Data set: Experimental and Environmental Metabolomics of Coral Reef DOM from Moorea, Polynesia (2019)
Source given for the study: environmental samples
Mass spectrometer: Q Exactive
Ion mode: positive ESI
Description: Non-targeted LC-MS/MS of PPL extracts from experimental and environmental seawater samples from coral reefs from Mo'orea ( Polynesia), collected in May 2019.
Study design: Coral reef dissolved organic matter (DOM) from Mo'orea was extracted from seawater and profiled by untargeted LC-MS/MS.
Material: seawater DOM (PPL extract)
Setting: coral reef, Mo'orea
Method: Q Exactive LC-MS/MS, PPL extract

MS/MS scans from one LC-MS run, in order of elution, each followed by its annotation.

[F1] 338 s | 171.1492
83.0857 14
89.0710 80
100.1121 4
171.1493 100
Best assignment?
Likely formula C9H18N2O ([M+H]+, ion C9H19N2O+).
Peak formulas, by exact mass: m/z 83.0857 C6H11+ loss of C3H8N2O | m/z 89.0710 C3H9N2O+ loss of C6H10 | m/z 100.1121 C6H14N+ loss of C3H5NO | m/z 171.1493 C9H19N2O+ precursor
Candidates for C9H18N2O [M+H]+, with the chance of each: 2-amino-N-cyclohexylpropanamide, CC(N)C(=O)NC1CCCCC1: 8% | 2-(methylamino)-N-(1-methylcyclopentyl)acetamide, CNCC(=O)NC1(C)CCCC1: 4% | 1-Cyclohexyl-3-ethylurea, CCNC(=O)NC1CCCCC1: 4% | none of these: 84%

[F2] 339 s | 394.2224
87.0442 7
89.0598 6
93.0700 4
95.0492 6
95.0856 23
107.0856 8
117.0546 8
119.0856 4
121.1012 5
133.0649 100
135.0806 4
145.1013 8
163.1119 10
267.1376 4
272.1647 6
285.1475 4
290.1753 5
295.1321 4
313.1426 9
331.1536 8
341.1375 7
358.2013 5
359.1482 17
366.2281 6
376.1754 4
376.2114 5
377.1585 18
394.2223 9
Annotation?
Composition C21H32NO6+; not identified further.
Peak formulas, by exact mass: m/z 87.0442 C4H7O2+ | m/z 93.0700 C7H9+ | m/z 95.0492 C6H7O+ | m/z 95.0856 C7H11+ | m/z 107.0856 C8H11+ | m/z 117.0546 C5H9O3+ | m/z 121.1012 C9H13+ | m/z 133.0649 C9H9O+ | m/z 135.0806 C9H11O+ | m/z 145.1013 C11H13+ | m/z 163.1119 C11H15O+ | m/z 267.1376 C18H19O2+ loss of C3H13NO4 | m/z 272.1647 C17H22NO2+ loss of C4H10O4 | m/z 290.1753 C17H24NO3+ loss of C4H8O3 | m/z 295.1321 C19H19O3+ loss of C2H13NO3 | m/z 331.1536 C19H23O5+ loss of C2H9NO | m/z 358.2013 C21H28NO4+ loss of 2 H2O | m/z 366.2281 C20H32NO5+ loss of CO | m/z 376.2114 C21H30NO5+ loss of H2O | m/z 394.2223 C21H32NO6+ precursor

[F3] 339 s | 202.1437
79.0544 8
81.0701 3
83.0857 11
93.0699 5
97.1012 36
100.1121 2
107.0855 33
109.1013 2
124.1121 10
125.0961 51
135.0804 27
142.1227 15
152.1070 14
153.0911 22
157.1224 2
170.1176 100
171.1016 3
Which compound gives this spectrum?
Composition C10H20NO3+; not identified further. Class: Fatty Acyls.
Peak formulas, by exact mass: m/z 79.0544 C6H7+ loss of C4H13NO3 | m/z 83.0857 C6H11+ loss of C4H9NO3 | m/z 93.0699 C7H9+ loss of C3H11NO3 | m/z 97.1012 C7H13+ loss of C3H7NO3 | m/z 107.0855 C8H11+ loss of C2H9NO3 | m/z 124.1121 C8H14N+ loss of C2H6O3 | m/z 125.0961 C8H13O+ loss of C2H7NO2 | m/z 135.0804 C9H11O+ loss of CH9NO2 | m/z 142.1227 C8H16NO+ loss of C2H4O2 | m/z 152.1070 C9H14NO+ loss of CH6O2 | m/z 153.0911 C9H13O2+ loss of CH7NO | m/z 170.1176 C9H16NO2+ loss of CH4O

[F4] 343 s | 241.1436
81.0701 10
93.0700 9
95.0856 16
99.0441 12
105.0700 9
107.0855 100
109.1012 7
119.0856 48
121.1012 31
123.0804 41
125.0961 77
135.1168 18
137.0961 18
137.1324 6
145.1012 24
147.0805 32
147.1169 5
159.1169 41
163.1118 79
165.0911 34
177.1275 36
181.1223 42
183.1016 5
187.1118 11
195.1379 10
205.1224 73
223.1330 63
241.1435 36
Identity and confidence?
Composition C13H21O4+; not identified further.
Peak formulas, by exact mass: m/z 81.0701 C6H9+ loss of C7H12O4 | m/z 93.0700 C7H9+ loss of C6H12O4 | m/z 95.0856 C7H11+ loss of C6H10O4 | m/z 99.0441 C5H7O2+ loss of C8H14O2 | m/z 105.0700 C8H9+ loss of C5H12O4 | m/z 107.0855 C8H11+ loss of C5H10O4 | m/z 109.1012 C8H13+ loss of C5H8O4 | m/z 119.0856 C9H11+ loss of C4H10O4 | m/z 121.1012 C9H13+ loss of C4H8O4 | m/z 123.0804 C8H11O+ loss of C5H10O3 | m/z 125.0961 C8H13O+ loss of C5H8O3 | m/z 135.1168 C10H15+ loss of C3H6O4 | m/z 137.0961 C9H13O+ loss of C4H8O3 | m/z 137.1324 C10H17+ loss of C3H4O4 | m/z 145.1012 C11H13+ loss of C2H8O4 | m/z 147.0805 C10H11O+ loss of C3H10O3 | m/z 147.1169 C11H15+ loss of C2H6O4 | m/z 159.1169 C12H15+ loss of CH6O4 | m/z 163.1118 C11H15O+ loss of C2H6O3 | m/z 165.0911 C10H13O2+ loss of C3H8O2 | m/z 177.1275 C12H17O+ loss of CH2O2 + H2O | m/z 181.1223 C11H17O2+ loss of C2H4O2 | m/z 183.1016 C10H15O3+ loss of C3H6O | m/z 187.1118 C13H15O+ loss of 3 H2O | m/z 195.1379 C12H19O2+ loss of CH2O2 | m/z 205.1224 C13H17O2+ loss of 2 H2O | m/z 223.1330 C13H19O3+ loss of H2O | m/z 241.1435 C13H21O4+ precursor

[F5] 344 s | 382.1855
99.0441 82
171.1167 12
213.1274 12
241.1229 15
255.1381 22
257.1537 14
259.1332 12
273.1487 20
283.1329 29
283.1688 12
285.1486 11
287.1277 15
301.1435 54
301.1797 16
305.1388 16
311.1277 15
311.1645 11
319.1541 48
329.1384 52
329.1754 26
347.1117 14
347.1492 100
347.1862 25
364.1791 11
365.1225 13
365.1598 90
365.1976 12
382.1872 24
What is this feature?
Likely formula C19H24O7 ([M+NH4]+, ion C19H28NO7+).
Peak formulas, by exact mass: m/z 99.0441 C5H7O2+ | m/z 171.1167 C13H15+ | m/z 213.1274 C15H17O+ loss of C4H11NO6 | m/z 241.1229 C16H17O2+ loss of C3H11NO5 | m/z 255.1381 C17H19O2+ loss of C2H9NO5 | m/z 257.1537 C17H21O2+ loss of C2H7NO5 | m/z 259.1332 C16H19O3+ loss of C3H9NO4 | m/z 273.1487 C17H21O3+ loss of C2H7NO4 | m/z 283.1329 C18H19O3+ loss of CH9NO4 | m/z 285.1486 C18H21O3+ loss of CH7NO4 | m/z 287.1277 C17H19O4+ loss of C2H9NO3 | m/z 301.1435 C18H21O4+ loss of CH7NO3 | m/z 305.1388 C17H21O5+ loss of C2H7NO2 | m/z 311.1277 C19H19O4+ loss of H9NO3 | m/z 319.1541 C18H23O5+ loss of CH5NO2 | m/z 329.1384 C19H21O5+ loss of 2 H2O + NH3 | m/z 347.1492 C19H23O6+ loss of H2O + NH3 | m/z 365.1598 C19H25O7+ loss of NH3 | m/z 382.1872 C19H28NO7+ precursor

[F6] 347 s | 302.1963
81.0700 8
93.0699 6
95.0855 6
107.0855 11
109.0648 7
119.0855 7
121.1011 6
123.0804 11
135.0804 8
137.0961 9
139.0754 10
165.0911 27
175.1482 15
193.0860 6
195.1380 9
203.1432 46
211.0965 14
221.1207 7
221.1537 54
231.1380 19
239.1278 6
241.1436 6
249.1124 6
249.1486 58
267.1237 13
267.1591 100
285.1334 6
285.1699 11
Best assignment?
Likely formula C15H24O5 ([M+NH4]+, ion C15H28NO5+).
Peak formulas, by exact mass: m/z 81.0700 C6H9+ | m/z 93.0699 C7H9+ | m/z 95.0855 C7H11+ | m/z 107.0855 C8H11+ loss of C7H17NO5 | m/z 109.0648 C7H9O+ loss of C8H19NO4 | m/z 119.0855 C9H11+ loss of C6H17NO5 | m/z 121.1011 C9H13+ loss of C6H15NO5 | m/z 123.0804 C8H11O+ loss of C7H17NO4 | m/z 135.0804 C9H11O+ loss of C6H17NO4 | m/z 137.0961 C9H13O+ loss of C6H15NO4 | m/z 139.0754 C8H11O2+ loss of C7H17NO3 | m/z 165.0911 C10H13O2+ loss of C5H15NO3 | m/z 175.1482 C13H19+ loss of C2H9NO5 | m/z 195.1380 C12H19O2+ loss of C3H9NO3 | m/z 203.1432 C14H19O+ loss of CH9NO4 | m/z 221.1537 C14H21O2+ loss of CH7NO3 | m/z 231.1380 C15H19O2+ loss of H9NO3 | m/z 239.1278 C13H19O4+ loss of C2H9NO | m/z 241.1436 C13H21O4+ loss of C2H7NO | m/z 249.1486 C15H21O3+ loss of 2 H2O + NH3 | m/z 267.1591 C15H23O4+ loss of H2O + NH3 | m/z 285.1699 C15H25O5+ loss of NH3

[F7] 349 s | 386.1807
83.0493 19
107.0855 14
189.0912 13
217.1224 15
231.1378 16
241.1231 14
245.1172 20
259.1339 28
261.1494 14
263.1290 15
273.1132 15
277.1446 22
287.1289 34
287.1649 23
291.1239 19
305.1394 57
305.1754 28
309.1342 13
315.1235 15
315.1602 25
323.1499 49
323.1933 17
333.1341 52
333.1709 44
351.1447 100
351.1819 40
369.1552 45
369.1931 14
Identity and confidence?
Likely formula C18H24O8 ([M+NH4]+, ion C18H28NO8+).
Peak formulas, by exact mass: m/z 83.0493 C5H7O+ | m/z 107.0855 C8H11+ | m/z 189.0912 C12H13O2+ loss of C6H15NO6 | m/z 217.1224 C14H17O2+ loss of C4H11NO6 | m/z 231.1378 C15H19O2+ loss of C3H9NO6 | m/z 241.1231 C16H17O2+ loss of C2H11NO6 | m/z 245.1172 C15H17O3+ loss of C3H11NO5 | m/z 259.1339 C16H19O3+ loss of C2H9NO5 | m/z 261.1494 C16H21O3+ loss of C2H7NO5 | m/z 263.1290 C15H19O4+ loss of C3H9NO4 | m/z 273.1132 C16H17O4+ loss of C2H11NO4 | m/z 277.1446 C16H21O4+ loss of C2H7NO4 | m/z 287.1289 C17H19O4+ loss of CH9NO4 | m/z 291.1239 C16H19O5+ loss of C2H9NO3 | m/z 305.1394 C17H21O5+ loss of CH7NO3 | m/z 309.1342 C16H21O6+ loss of C2H7NO2 | m/z 315.1235 C18H19O5+ loss of H9NO3 | m/z 323.1499 C17H23O6+ loss of CH5NO2 | m/z 333.1341 C18H21O6+ loss of 2 H2O + NH3 | m/z 351.1447 C18H23O7+ loss of H2O + NH3 | m/z 369.1552 C18H25O8+ loss of NH3

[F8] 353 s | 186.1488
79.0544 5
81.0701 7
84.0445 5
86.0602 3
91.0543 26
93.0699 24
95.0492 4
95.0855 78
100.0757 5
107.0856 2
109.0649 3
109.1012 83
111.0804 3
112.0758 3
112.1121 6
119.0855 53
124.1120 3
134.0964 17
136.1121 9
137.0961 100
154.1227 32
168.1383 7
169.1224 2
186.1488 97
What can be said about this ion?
Composition C10H20NO2+; not identified further.
Peak formulas, by exact mass: m/z 79.0544 C6H7+ loss of C4H13NO2 | m/z 81.0701 C6H9+ loss of C4H11NO2 | m/z 84.0445 C4H6NO+ loss of C6H14O | m/z 91.0543 C7H7+ loss of C3H13NO2 | m/z 93.0699 C7H9+ loss of C3H11NO2 | m/z 95.0855 C7H11+ loss of C3H9NO2 | m/z 100.0757 C5H10NO+ loss of C5H10O | m/z 109.1012 C8H13+ loss of C2H7NO2 | m/z 112.1121 C7H14N+ loss of C3H6O2 | m/z 119.0855 C9H11+ loss of CH9NO2 | m/z 134.0964 C9H12N+ loss of CH8O2 | m/z 136.1121 C9H14N+ loss of CH6O2 | m/z 137.0961 C9H13O+ loss of CH7NO | m/z 154.1227 C9H16NO+ loss of CH4O | m/z 168.1383 C10H18NO+ loss of H2O | m/z 186.1488 C10H20NO2+ precursor

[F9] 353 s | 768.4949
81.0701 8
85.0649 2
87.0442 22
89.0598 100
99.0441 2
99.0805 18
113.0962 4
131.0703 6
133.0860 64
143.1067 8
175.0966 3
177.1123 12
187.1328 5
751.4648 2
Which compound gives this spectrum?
Likely formula C34H70O17 ([M+NH4]+, ion C34H74NO17+). Class: Organooxygen compounds.
Peak formulas, by exact mass: m/z 81.0701 C6H9+ | m/z 87.0442 C4H7O2+ | m/z 89.0598 C4H9O2+ | m/z 99.0805 C6H11O+ | m/z 131.0703 C6H11O3+ | m/z 133.0860 C6H13O3+ | m/z 143.1067 C8H15O2+ | m/z 177.1123 C8H17O4+ | m/z 187.1328 C10H19O3+
Candidates for C34H70O17 [M+NH4]+, with the chance of each: CCC(CO)(COCCOCCOCCOCCOCCOCCOCCO)COCCOCCOCCOCCOCCOCCOCCO (in silico): 7% | CCC(COCCOCCOCCOCCO)(COCCOCCOCCOCCOCCO)COCCOCCOCCOCCOCCO (in silico): 4% | none of these: 89%

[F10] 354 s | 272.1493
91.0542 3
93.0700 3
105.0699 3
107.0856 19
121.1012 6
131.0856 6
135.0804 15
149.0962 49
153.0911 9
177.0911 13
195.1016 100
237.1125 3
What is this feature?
Composition C13H22NO5+; not identified further.
Peak formulas, by exact mass: m/z 107.0856 C8H11+ loss of C5H11NO5 | m/z 121.1012 C9H13+ loss of C4H9NO5 | m/z 131.0856 C10H11+ loss of C3H11NO5 | m/z 135.0804 C9H11O+ loss of C4H11NO4 | m/z 149.0962 C10H13O+ loss of C3H9NO4 | m/z 153.0911 C9H13O2+ loss of C4H9NO3 | m/z 177.0911 C11H13O2+ loss of C2H9NO3 | m/z 195.1016 C11H15O3+ loss of C2H7NO2

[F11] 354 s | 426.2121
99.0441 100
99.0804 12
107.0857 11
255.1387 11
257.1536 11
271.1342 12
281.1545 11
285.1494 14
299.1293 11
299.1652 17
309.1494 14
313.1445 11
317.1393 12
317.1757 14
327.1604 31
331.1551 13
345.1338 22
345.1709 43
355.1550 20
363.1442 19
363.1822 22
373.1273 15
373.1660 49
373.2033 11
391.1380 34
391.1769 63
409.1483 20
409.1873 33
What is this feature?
Likely formula C21H28O8 ([M+NH4]+, ion C21H32NO8+).
Peak formulas, by exact mass: m/z 99.0441 C5H7O2+ | m/z 99.0804 C6H11O+ | m/z 107.0857 C8H11+ | m/z 257.1536 C17H21O2+ loss of C4H11NO6 | m/z 281.1545 C19H21O2+ loss of C2H11NO6 | m/z 285.1494 C18H21O3+ loss of C3H11NO5 | m/z 299.1652 C19H23O3+ loss of C2H9NO5 | m/z 309.1494 C20H21O3+ loss of CH11NO5 | m/z 313.1445 C19H21O4+ loss of C2H11NO4 | m/z 317.1393 C18H21O5+ loss of C3H11NO3 | m/z 317.1757 C19H25O4+ loss of C2H7NO4 | m/z 331.1551 C19H23O5+ loss of C2H9NO3 | m/z 345.1338 C19H21O6+ loss of C2H11NO2 | m/z 345.1709 C20H25O5+ loss of CH7NO3 | m/z 355.1550 C21H23O5+ loss of H9NO3 | m/z 363.1442 C19H23O7+ loss of C2H9NO

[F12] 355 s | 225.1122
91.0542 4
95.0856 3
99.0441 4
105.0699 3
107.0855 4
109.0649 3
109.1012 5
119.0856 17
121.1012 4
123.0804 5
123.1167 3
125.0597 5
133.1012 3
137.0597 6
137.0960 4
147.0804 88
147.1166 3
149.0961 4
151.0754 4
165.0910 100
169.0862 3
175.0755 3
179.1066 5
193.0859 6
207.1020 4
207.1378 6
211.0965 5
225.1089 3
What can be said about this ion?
Likely formula C12H16O4 ([M+H]+, ion C12H17O4+).
Peak formulas, by exact mass: m/z 91.0542 C7H7+ loss of C5H10O4 | m/z 109.1012 C8H13+ loss of C4H4O4 | m/z 119.0856 C9H11+ loss of C3H6O4 | m/z 123.0804 C8H11O+ loss of C4H6O3 | m/z 125.0597 C7H9O2+ loss of C5H8O2 | m/z 137.0597 C8H9O2+ loss of C4H8O2 | m/z 137.0960 C9H13O+ loss of C3H4O3 | m/z 147.0804 C10H11O+ loss of C2H6O3 | m/z 151.0754 C9H11O2+ loss of C3H6O2 | m/z 165.0910 C10H13O2+ loss of C2H4O2 | m/z 179.1066 C11H15O2+ loss of CH2O2 | m/z 193.0859 C11H13O3+ loss of CH4O | m/z 211.0965 C11H15O4+ loss of CH2

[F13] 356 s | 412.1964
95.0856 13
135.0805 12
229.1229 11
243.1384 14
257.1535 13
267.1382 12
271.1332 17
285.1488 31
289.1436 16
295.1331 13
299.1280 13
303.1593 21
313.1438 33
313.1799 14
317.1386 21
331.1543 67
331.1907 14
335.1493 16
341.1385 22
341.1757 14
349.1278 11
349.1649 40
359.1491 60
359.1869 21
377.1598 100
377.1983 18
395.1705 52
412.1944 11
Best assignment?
Likely formula C20H26O8 ([M+NH4]+, ion C20H30NO8+).
Peak formulas, by exact mass: m/z 95.0856 C7H11+ | m/z 135.0805 C9H11O+ | m/z 229.1229 C15H17O2+ loss of C5H13NO6 | m/z 243.1384 C16H19O2+ loss of C4H11NO6 | m/z 257.1535 C17H21O2+ loss of C3H9NO6 | m/z 267.1382 C18H19O2+ loss of C2H11NO6 | m/z 271.1332 C17H19O3+ loss of C3H11NO5 | m/z 285.1488 C18H21O3+ loss of C2H9NO5 | m/z 289.1436 C17H21O4+ loss of C3H9NO4 | m/z 295.1331 C19H19O3+ loss of CH11NO5 | m/z 299.1280 C18H19O4+ loss of C2H11NO4 | m/z 303.1593 C18H23O4+ loss of C2H7NO4 | m/z 313.1438 C19H21O4+ loss of CH9NO4 | m/z 317.1386 C18H21O5+ loss of C2H9NO3 | m/z 331.1543 C19H23O5+ loss of CH7NO3 | m/z 335.1493 C18H23O6+ loss of C2H7NO2 | m/z 341.1385 C20H21O5+ loss of H9NO3 | m/z 349.1278 C18H21O7+ loss of C2H9NO | m/z 349.1649 C19H25O6+ loss of CH5NO2 | m/z 359.1491 C20H23O6+ loss of 2 H2O + NH3 | m/z 377.1598 C20H25O7+ loss of H2O + NH3 | m/z 395.1705 C20H27O8+ loss of NH3 | m/z 412.1944 C20H30NO8+ precursor

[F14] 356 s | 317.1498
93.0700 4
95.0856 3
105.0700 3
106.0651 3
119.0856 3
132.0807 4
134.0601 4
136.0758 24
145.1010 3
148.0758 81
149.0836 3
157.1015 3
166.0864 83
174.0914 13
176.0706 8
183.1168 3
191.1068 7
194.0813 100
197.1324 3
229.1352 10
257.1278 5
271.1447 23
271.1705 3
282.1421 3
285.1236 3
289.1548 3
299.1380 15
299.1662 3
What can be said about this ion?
Composition C17H21N2O4+; not identified further.
Peak formulas, by exact mass: m/z 132.0807 C9H10N+ loss of C8H11NO4 | m/z 134.0601 C8H8NO+ loss of C9H13NO3 | m/z 136.0758 C8H10NO+ loss of C9H11NO3 | m/z 148.0758 C9H10NO+ loss of C8H11NO3 | m/z 166.0864 C9H12NO2+ loss of C8H9NO2 | m/z 174.0914 C11H12NO+ loss of C6H9NO3 | m/z 176.0706 C10H10NO2+ loss of C7H11NO2 | m/z 191.1068 C12H15O2+ loss of C5H6N2O2 | m/z 194.0813 C10H12NO3+ loss of C7H9NO | m/z 257.1278 C15H17N2O2+ loss of C2H4O2 | m/z 271.1447 C16H19N2O2+ loss of CH2O2

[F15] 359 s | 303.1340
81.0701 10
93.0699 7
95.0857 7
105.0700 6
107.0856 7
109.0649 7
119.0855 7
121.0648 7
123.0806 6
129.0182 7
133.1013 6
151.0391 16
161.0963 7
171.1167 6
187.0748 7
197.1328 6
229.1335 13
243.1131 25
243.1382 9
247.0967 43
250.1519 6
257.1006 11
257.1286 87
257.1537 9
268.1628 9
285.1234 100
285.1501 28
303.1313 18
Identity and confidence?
Likely formula C16H18N2O4 ([M+H]+, ion C16H19N2O4+).
Peak formulas, by exact mass: m/z 81.0701 C6H9+ | m/z 93.0699 C7H9+ | m/z 95.0857 C7H11+ | m/z 105.0700 C8H9+ loss of C8H10N2O4 | m/z 107.0856 C8H11+ loss of C8H8N2O4 | m/z 109.0649 C7H9O+ loss of C9H10N2O3 | m/z 119.0855 C9H11+ loss of C7H8N2O4 | m/z 121.0648 C8H9O+ loss of C8H10N2O3 | m/z 123.0806 C8H11O+ loss of C8H8N2O3 | m/z 129.0182 C5H5O4+ loss of C11H14N2 | m/z 133.1013 C10H13+ loss of C6H6N2O4 | m/z 151.0391 C8H7O3+ loss of C8H12N2O | m/z 161.0963 C11H13O+ loss of C5H6N2O3 | m/z 171.1167 C13H15+ loss of C3H4N2O4 | m/z 187.0748 C12H11O2+ loss of C4H8N2O2 | m/z 197.1328 C15H17+ loss of CH2N2O4 | m/z 229.1335 C14H17N2O+ loss of C2H2O3 | m/z 243.1131 C14H15N2O2+ loss of C2H4O2 | m/z 247.0967 C14H15O4+ loss of C2H4N2 | m/z 257.1286 C15H17N2O2+ loss of CH2O2 | m/z 285.1234 C16H17N2O3+ loss of H2O | m/z 303.1313 C16H19N2O4+ precursor
Candidates for C16H18N2O4 [M+H]+, with the chance of each: C=CC1=C(C)C(=CC2=C(C)C(CCC(=O)O)C(=O)N2)NC1=O: 7% | C=CC1=C(C)C(=O)NC1=CC1=C(C)C(CCC(=O)O)C(=O)N1: 6% | none of these: 87%

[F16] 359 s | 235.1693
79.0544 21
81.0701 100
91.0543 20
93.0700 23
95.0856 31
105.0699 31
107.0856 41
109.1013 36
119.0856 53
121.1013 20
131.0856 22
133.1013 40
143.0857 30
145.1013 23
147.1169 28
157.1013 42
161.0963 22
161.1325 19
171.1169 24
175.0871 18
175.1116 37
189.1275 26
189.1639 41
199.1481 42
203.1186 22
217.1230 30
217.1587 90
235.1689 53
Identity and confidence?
Composition C15H23O2+; not identified further.
Peak formulas, by exact mass: m/z 79.0544 C6H7+ loss of C9H16O2 | m/z 81.0701 C6H9+ loss of C9H14O2 | m/z 91.0543 C7H7+ loss of C8H16O2 | m/z 93.0700 C7H9+ loss of C8H14O2 | m/z 95.0856 C7H11+ loss of C8H12O2 | m/z 105.0699 C8H9+ loss of C7H14O2 | m/z 107.0856 C8H11+ loss of C7H12O2 | m/z 109.1013 C8H13+ loss of C7H10O2 | m/z 119.0856 C9H11+ loss of C6H12O2 | m/z 121.1013 C9H13+ loss of C6H10O2 | m/z 131.0856 C10H11+ loss of C5H12O2 | m/z 133.1013 C10H13+ loss of C5H10O2 | m/z 145.1013 C11H13+ loss of C4H10O2 | m/z 147.1169 C11H15+ loss of C4H8O2 | m/z 157.1013 C12H13+ loss of C3H10O2 | m/z 161.0963 C11H13O+ loss of C4H10O | m/z 161.1325 C12H17+ loss of C3H6O2 | m/z 171.1169 C13H15+ loss of C2H8O2 | m/z 175.1116 C12H15O+ loss of C3H8O | m/z 189.1275 C13H17O+ loss of C2H6O | m/z 189.1639 C14H21+ loss of CH2O2 | m/z 199.1481 C15H19+ loss of 2 H2O | m/z 217.1587 C15H21O+ loss of H2O | m/z 235.1689 C15H23O2+ precursor

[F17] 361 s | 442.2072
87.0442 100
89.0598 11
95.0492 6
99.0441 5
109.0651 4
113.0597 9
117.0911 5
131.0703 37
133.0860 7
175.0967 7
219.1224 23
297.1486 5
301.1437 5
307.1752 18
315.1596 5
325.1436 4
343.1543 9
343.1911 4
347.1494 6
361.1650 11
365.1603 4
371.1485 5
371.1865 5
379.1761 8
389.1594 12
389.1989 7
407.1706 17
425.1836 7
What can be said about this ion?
Likely formula C21H28O9 ([M+NH4]+, ion C21H32NO9+).
Peak formulas, by exact mass: m/z 87.0442 C4H7O2+ | m/z 89.0598 C4H9O2+ | m/z 95.0492 C6H7O+ | m/z 99.0441 C5H7O2+ | m/z 109.0651 C7H9O+ | m/z 113.0597 C6H9O2+ | m/z 117.0911 C6H13O2+ | m/z 131.0703 C6H11O3+ | m/z 133.0860 C6H13O3+ | m/z 175.0967 C8H15O4+ | m/z 219.1224 C10H19O5+ | m/z 297.1486 C19H21O3+ loss of C2H11NO6 | m/z 301.1437 C18H21O4+ loss of C3H11NO5 | m/z 307.1752 C14H27O7+ loss of C7H5NO2 | m/z 315.1596 C19H23O4+ loss of C2H9NO5 | m/z 325.1436 C20H21O4+ loss of CH11NO5 | m/z 343.1543 C20H23O5+ loss of CH9NO4 | m/z 347.1494 C19H23O6+ loss of C2H9NO3 | m/z 361.1650 C20H25O6+ loss of CH7NO3 | m/z 365.1603 C19H25O7+ loss of C2H7NO2 | m/z 371.1485 C21H23O6+ loss of H9NO3 | m/z 379.1761 C20H27O7+ loss of CH5NO2 | m/z 389.1594 C21H25O7+ loss of 2 H2O + NH3 | m/z 407.1706 C21H27O8+ loss of H2O + NH3

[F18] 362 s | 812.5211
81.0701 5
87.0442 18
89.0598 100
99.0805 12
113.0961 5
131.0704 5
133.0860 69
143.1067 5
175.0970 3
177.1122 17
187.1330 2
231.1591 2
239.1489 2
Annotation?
Likely formula C36H74O18 ([M+NH4]+, ion C36H78NO18+). Class: Organooxygen compounds.
Peak formulas, by exact mass: m/z 81.0701 C6H9+ | m/z 87.0442 C4H7O2+ | m/z 89.0598 C4H9O2+ | m/z 99.0805 C6H11O+ | m/z 113.0961 C7H13O+ | m/z 131.0704 C6H11O3+ | m/z 133.0860 C6H13O3+ | m/z 143.1067 C8H15O2+ | m/z 177.1122 C8H17O4+
Candidates for C36H74O18 [M+NH4]+, with the chance of each: CCC(COCCOCCOCCOCCOCCO)(COCCOCCOCCOCCOCCO)COCCOCCOCCOCCOCCO: 30% | CCC(COCCOCCOCCOCCO)(COCCOCCOCCOCCO)COCCOCCOCCOCCOCCOCCOCCO (in silico): 5% | CCC(CO)(COCCOCCOCCOCCOCCOCCOCCO)COCCOCCOCCOCCOCCOCCOCCOCCO (in silico): 4% | none of these: 61%

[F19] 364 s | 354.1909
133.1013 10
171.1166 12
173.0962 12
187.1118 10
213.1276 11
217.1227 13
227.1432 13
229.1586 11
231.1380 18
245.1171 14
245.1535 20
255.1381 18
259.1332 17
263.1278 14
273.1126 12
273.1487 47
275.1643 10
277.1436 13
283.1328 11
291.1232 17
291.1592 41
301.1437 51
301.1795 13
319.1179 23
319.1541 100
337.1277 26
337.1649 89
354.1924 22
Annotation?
Composition C18H28NO6+; not identified further.
Peak formulas, by exact mass: m/z 133.1013 C10H13+ | m/z 171.1166 C13H15+ loss of C5H13NO6 | m/z 173.0962 C12H13O+ loss of C6H15NO5 | m/z 187.1118 C13H15O+ loss of C5H13NO5 | m/z 213.1276 C15H17O+ loss of C3H11NO5 | m/z 217.1227 C14H17O2+ loss of C4H11NO4 | m/z 227.1432 C16H19O+ loss of C2H9NO5 | m/z 229.1586 C16H21O+ loss of C2H7NO5 | m/z 231.1380 C15H19O2+ loss of C3H9NO4 | m/z 245.1171 C15H17O3+ loss of C3H11NO3 | m/z 245.1535 C16H21O2+ loss of C2H7NO4 | m/z 255.1381 C17H19O2+ loss of CH9NO4 | m/z 259.1332 C16H19O3+ loss of C2H9NO3 | m/z 263.1278 C15H19O4+ loss of C3H9NO2 | m/z 273.1126 C16H17O4+ loss of C2H11NO2 | m/z 273.1487 C17H21O3+ loss of CH7NO3 | m/z 275.1643 C17H23O3+ loss of CH5NO3 | m/z 277.1436 C16H21O4+ loss of C2H7NO2 | m/z 283.1328 C18H19O3+ loss of H9NO3 | m/z 291.1232 C16H19O5+ loss of C2H9NO | m/z 291.1592 C17H23O4+ loss of CH5NO2 | m/z 301.1437 C18H21O4+ loss of 2 H2O + NH3 | m/z 319.1541 C18H23O5+ loss of H2O + NH3 | m/z 337.1649 C18H25O6+ loss of NH3 | m/z 354.1924 C18H28NO6+ precursor

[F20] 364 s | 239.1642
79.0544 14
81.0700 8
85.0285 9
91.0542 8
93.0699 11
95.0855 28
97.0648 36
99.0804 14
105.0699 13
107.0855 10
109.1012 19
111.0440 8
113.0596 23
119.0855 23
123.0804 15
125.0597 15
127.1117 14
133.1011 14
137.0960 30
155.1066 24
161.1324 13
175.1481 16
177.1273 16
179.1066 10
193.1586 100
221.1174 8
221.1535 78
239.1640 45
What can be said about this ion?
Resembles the [M+H-H2O]+ spectrum of 5-(6-Methyl-6-hydroxyheptyl)furan-2(5H)-one (CC(C)(O)CCCCCC1C=CC(=O)O1, m/z 195.1380); the precursor differs by +C2H4O. (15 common, 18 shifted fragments) That gives C14H23O3+. Treat the relationship as a lead only.
Peak formulas, by exact mass: m/z 79.0544 C6H7+ loss of C8H16O3 | m/z 81.0700 C6H9+ loss of C8H14O3 | m/z 93.0699 C7H9+ loss of C7H14O3 | m/z 95.0855 C7H11+ loss of C7H12O3 | m/z 97.0648 C6H9O+ loss of C8H14O2 | m/z 99.0804 C6H11O+ loss of C8H12O2 | m/z 105.0699 C8H9+ loss of C6H14O3 | m/z 107.0855 C8H11+ loss of C6H12O3 | m/z 109.1012 C8H13+ loss of C6H10O3 | m/z 111.0440 C6H7O2+ loss of C8H16O | m/z 113.0596 C6H9O2+ loss of C8H14O | m/z 119.0855 C9H11+ loss of C5H12O3 | m/z 123.0804 C8H11O+ loss of C6H12O2 | m/z 125.0597 C7H9O2+ loss of C7H14O | m/z 127.1117 C8H15O+ loss of C6H8O2 | m/z 133.1011 C10H13+ loss of C4H10O3 | m/z 137.0960 C9H13O+ loss of C5H10O2 | m/z 155.1066 C9H15O2+ loss of C5H8O | m/z 177.1273 C12H17O+ loss of C2H6O2 | m/z 179.1066 C11H15O2+ loss of C3H8O | m/z 193.1586 C13H21O+ loss of CH2O2 | m/z 221.1535 C14H21O2+ loss of H2O | m/z 239.1640 C14H23O3+ precursor

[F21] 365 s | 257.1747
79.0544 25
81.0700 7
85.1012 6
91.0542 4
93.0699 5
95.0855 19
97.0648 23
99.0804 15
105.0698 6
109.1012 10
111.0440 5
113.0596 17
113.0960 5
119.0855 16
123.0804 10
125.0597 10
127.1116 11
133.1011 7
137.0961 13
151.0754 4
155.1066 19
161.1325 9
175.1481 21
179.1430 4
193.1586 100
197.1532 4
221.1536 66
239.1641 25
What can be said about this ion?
Likely formula C14H24O4 ([M+H]+, ion C14H25O4+).
Peak formulas, by exact mass: m/z 79.0544 C6H7+ loss of C8H18O4 | m/z 81.0700 C6H9+ loss of C8H16O4 | m/z 85.1012 C6H13+ loss of C8H12O4 | m/z 91.0542 C7H7+ loss of C7H18O4 | m/z 93.0699 C7H9+ loss of C7H16O4 | m/z 95.0855 C7H11+ loss of C7H14O4 | m/z 97.0648 C6H9O+ loss of C8H16O3 | m/z 99.0804 C6H11O+ loss of C8H14O3 | m/z 105.0698 C8H9+ loss of C6H16O4 | m/z 109.1012 C8H13+ loss of C6H12O4 | m/z 111.0440 C6H7O2+ loss of C8H18O2 | m/z 113.0596 C6H9O2+ loss of C8H16O2 | m/z 113.0960 C7H13O+ loss of C7H12O3 | m/z 119.0855 C9H11+ loss of C5H14O4 | m/z 123.0804 C8H11O+ loss of C6H14O3 | m/z 125.0597 C7H9O2+ loss of C7H16O2 | m/z 127.1116 C8H15O+ loss of C6H10O3 | m/z 133.1011 C10H13+ loss of C4H12O4 | m/z 137.0961 C9H13O+ loss of C5H12O3 | m/z 155.1066 C9H15O2+ loss of C5H10O2 | m/z 161.1325 C12H17+ loss of C2H8O4 | m/z 175.1481 C13H19+ loss of CH6O4 | m/z 193.1586 C13H21O+ loss of CH2O2 + H2O | m/z 221.1536 C14H21O2+ loss of 2 H2O | m/z 239.1641 C14H23O3+ loss of H2O

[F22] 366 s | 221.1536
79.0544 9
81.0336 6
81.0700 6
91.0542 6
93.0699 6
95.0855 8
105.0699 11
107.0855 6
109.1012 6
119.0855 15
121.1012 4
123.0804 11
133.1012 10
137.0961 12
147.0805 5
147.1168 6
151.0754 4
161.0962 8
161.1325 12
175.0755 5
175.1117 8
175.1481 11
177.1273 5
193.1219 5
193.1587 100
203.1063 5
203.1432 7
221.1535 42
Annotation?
Composition C14H21O2+; not identified further.
Peak formulas, by exact mass: m/z 79.0544 C6H7+ loss of C8H14O2 | m/z 81.0336 C5H5O+ loss of C9H16O | m/z 81.0700 C6H9+ loss of C8H12O2 | m/z 91.0542 C7H7+ loss of C7H14O2 | m/z 93.0699 C7H9+ loss of C7H12O2 | m/z 95.0855 C7H11+ loss of C7H10O2 | m/z 105.0699 C8H9+ loss of C6H12O2 | m/z 107.0855 C8H11+ loss of C6H10O2 | m/z 109.1012 C8H13+ loss of C6H8O2 | m/z 119.0855 C9H11+ loss of C5H10O2 | m/z 121.1012 C9H13+ loss of C5H8O2 | m/z 123.0804 C8H11O+ loss of C6H10O | m/z 133.1012 C10H13+ loss of C4H8O2 | m/z 137.0961 C9H13O+ loss of C5H8O | m/z 147.0805 C10H11O+ loss of C4H10O | m/z 147.1168 C11H15+ loss of C3H6O2 | m/z 151.0754 C9H11O2+ loss of C5H10 | m/z 161.0962 C11H13O+ loss of C3H8O | m/z 161.1325 C12H17+ loss of C2H4O2 | m/z 175.1117 C12H15O+ loss of C2H6O | m/z 175.1481 C13H19+ loss of CH2O2 | m/z 177.1273 C12H17O+ loss of C2H4O | m/z 193.1219 C12H17O2+ loss of C2H4 | m/z 193.1587 C13H21O+ loss of CO | m/z 203.1432 C14H19O+ loss of H2O | m/z 221.1535 C14H21O2+ precursor
